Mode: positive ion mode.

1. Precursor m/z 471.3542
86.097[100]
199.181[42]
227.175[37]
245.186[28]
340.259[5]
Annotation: Ion C24H47N4O5+, likely [M+H]+ of C24H46N4O5; structure open. Confidence 0.99. It comes off at 360 s.
Peak assignments: 86.097 = C5H12N+; 199.181 = C11H23N2O+; 227.175 = C12H23N2O2+; 245.186 = C12H25N2O3+; 340.259 = C18H34N3O3+

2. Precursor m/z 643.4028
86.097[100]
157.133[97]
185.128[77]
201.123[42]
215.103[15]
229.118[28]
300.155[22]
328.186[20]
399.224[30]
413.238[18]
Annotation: Ion C30H55N6O9+, likely [M+H]+ of C30H54N6O9; structure open. Class: Carboxylic acids and derivatives. Confidence 0.99. It comes off at 361 s.
Peak assignments: 86.097 = C5H12N+; 157.133 = C8H17N2O+; 185.128 = C9H17N2O2+; 201.123 = C9H17N2O3+; 215.103 = C9H15N2O4+; 229.118 = C10H17N2O4+; 300.155 = C13H22N3O5+; 328.186 = C15H26N3O5+; 399.224 = C18H31N4O6+

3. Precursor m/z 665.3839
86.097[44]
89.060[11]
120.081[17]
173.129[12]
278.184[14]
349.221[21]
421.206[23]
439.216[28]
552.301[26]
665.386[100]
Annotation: Ion C30H54N6NaO9+, likely [M+Na]+ of C30H54N6O9; structure open. Class: Carboxylic acids and derivatives. Another ion of the same compound would help confirm this. Confidence 0.92. It comes off at 361 s.
Peak assignments: 86.097 = C5H12N+; 89.060 = C4H9O2+; 173.129 = C8H17N2O2+; 278.184 = C13H25N3NaO2+; 552.301 = C24H43N5NaO8+; 665.386 = C30H54N6NaO9+ precursor

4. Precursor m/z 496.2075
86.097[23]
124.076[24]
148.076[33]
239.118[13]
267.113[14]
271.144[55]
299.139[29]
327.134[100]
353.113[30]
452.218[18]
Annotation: Ion C26H30N3O7+, likely [M+H]+ of C26H29N3O7; structure open. Class: Tetrapyrroles and derivatives. Confidence 0.91. It comes off at 362 s.
Peak assignments: 86.097 = C5H12N+; 124.076 = C7H10NO+; 148.076 = C9H10NO+; 239.118 = C15H15N2O+; 267.113 = C16H15N2O2+; 271.144 = C16H19N2O2+; 299.139 = C17H19N2O3+; 327.134 = C18H19N2O4+; 353.113 = C19H17N2O5+; 452.218 = C25H30N3O5+

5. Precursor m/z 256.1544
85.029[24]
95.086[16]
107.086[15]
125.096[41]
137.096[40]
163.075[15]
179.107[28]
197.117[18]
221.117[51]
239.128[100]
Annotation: Composition C13H22NO4+; not identified further. Confidence 1.00. It comes off at 363 s.
Peak assignments: 85.029 = C4H5O2+; 95.086 = C7H11+; 107.086 = C8H11+; 125.096 = C8H13O+; 137.096 = C9H13O+; 163.075 = C10H11O2+; 179.107 = C11H15O2+; 197.117 = C11H17O3+; 221.117 = C13H17O3+; 239.128 = C13H19O4+

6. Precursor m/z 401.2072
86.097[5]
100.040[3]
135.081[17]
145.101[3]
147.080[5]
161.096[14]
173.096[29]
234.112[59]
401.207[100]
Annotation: Ion C22H29N2O5+, likely [M+H]+ of C22H28N2O5; structure open. Confidence 0.88. It comes off at 363 s.
Peak assignments: 86.097 = C5H12N+; 100.040 = C4H6NO2+; 135.081 = C9H11O+; 145.101 = C11H13+; 147.080 = C10H11O+; 161.096 = C11H13O+; 173.096 = C12H13O+; 234.112 = C13H16NO3+; 401.207 = C22H29N2O5+ precursor
Chance of each structure for C22H28N2O5 [M+H]+: CC(Cc1ccc(OCC2CNC(=O)O2)cc1)NCC(O)COc1ccccc1 (in silico), p=0.20; not listed, p=0.80

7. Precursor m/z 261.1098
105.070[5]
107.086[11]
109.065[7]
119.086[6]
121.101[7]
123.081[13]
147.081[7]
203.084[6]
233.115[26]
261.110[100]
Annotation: Composition C13H18NaO4+; not identified further. Another ion of the same compound would help confirm this. Confidence 0.97. It comes off at 364 s.
Peak assignments: 105.070 = C8H9+; 107.086 = C8H11+; 109.065 = C7H9O+; 119.086 = C9H11+; 121.101 = C9H13+; 123.081 = C8H11O+; 147.081 = C10H11O+; 233.115 = C12H18NaO3+; 261.110 = C13H18NaO4+ precursor

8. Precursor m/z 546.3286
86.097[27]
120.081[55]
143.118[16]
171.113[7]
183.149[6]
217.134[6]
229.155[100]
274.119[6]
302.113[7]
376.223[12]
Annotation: Ion C28H44N5O6+, likely [M+H]+ of C28H43N5O6; structure open. Confidence 0.99. It comes off at 365 s.
Peak assignments: 86.097 = C5H12N+; 143.118 = C7H15N2O+; 171.113 = C8H15N2O2+; 183.149 = C10H19N2O+; 217.134 = C13H17N2O+; 229.155 = C11H21N2O3+; 274.119 = C14H16N3O3+; 302.113 = C15H16N3O4+; 376.223 = C20H30N3O4+

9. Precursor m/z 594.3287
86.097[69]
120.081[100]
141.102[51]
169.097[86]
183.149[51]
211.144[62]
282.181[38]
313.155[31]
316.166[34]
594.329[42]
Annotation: Ion C32H44N5O6+, likely [M+H]+ of C32H43N5O6; structure open. Class: Polypeptides. Confidence 0.99. It comes off at 366 s.
Peak assignments: 86.097 = C5H12N+; 141.102 = C7H13N2O+; 169.097 = C8H13N2O2+; 183.149 = C10H19N2O+; 211.144 = C11H19N2O2+; 282.181 = C14H24N3O3+; 313.155 = C18H21N2O3+; 316.166 = C17H22N3O3+; 594.329 = C32H44N5O6+ precursor

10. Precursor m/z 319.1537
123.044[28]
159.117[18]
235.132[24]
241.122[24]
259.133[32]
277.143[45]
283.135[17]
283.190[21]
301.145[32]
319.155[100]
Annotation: Composition C18H23O5+; not identified further. Confidence 0.99. It comes off at 367 s.
Peak assignments: 123.044 = C7H7O2+; 159.117 = C12H15+; 235.132 = C14H19O3+; 241.122 = C16H17O2+; 259.133 = C16H19O3+; 277.143 = C16H21O4+; 319.155 = C18H23O5+ precursor
Chance of each structure for C18H22O5 [M+H]+: Laurycolactone A, CC1=CC(=O)C2(C)C1CC(=O)C1(C)C3C(=O)OC(C3C)C(O)C21, p=0.12; 3-hydroxy-5,17-dioxo-4,5-secoestra-2,10-diene-3-oic acid, CC12CCC3C(=CC=C(O)C(=O)O)C(=O)CCC3C1CCC2=O, p=0.03; not listed, p=0.85

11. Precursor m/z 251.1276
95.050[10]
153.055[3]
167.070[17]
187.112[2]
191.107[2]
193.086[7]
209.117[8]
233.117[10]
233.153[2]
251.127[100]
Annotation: Ion C14H19O4+, likely [M+H]+ of C14H18O4; structure open. Confidence 0.77. It comes off at 369 s.
Peak assignments: 95.050 = C6H7O+; 153.055 = C8H9O3+; 167.070 = C9H11O3+; 187.112 = C13H15O+; 191.107 = C12H15O2+; 193.086 = C11H13O3+; 209.117 = C12H17O3+; 233.117 = C14H17O3+; 251.127 = C14H19O4+ precursor

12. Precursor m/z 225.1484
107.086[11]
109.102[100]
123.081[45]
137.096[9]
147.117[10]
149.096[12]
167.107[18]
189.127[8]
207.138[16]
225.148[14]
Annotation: Level 3: related to the [M+H-H2O]+ ion of 3-hydroxy-4-decenoic acid, CCCCCC=CC(O)CC(=O)O, with +C3H4O (+56.0262 Da). 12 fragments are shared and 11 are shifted. Ion formula C13H21O3+. Treat the relationship as a lead only. It comes off at 370 s.
Peak assignments: 107.086 = C8H11+; 109.102 = C8H13+; 123.081 = C8H11O+; 137.096 = C9H13O+; 149.096 = C10H13O+; 167.107 = C10H15O2+; 189.127 = C13H17O+; 207.138 = C13H19O2+; 225.148 = C13H21O3+ precursor

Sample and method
Study organism: Lingulodinium
Mass spectrometer: Q Exactive
Method: positive mode
Material: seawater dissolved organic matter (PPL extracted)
Setting: coastal pier, red tide bloom
Data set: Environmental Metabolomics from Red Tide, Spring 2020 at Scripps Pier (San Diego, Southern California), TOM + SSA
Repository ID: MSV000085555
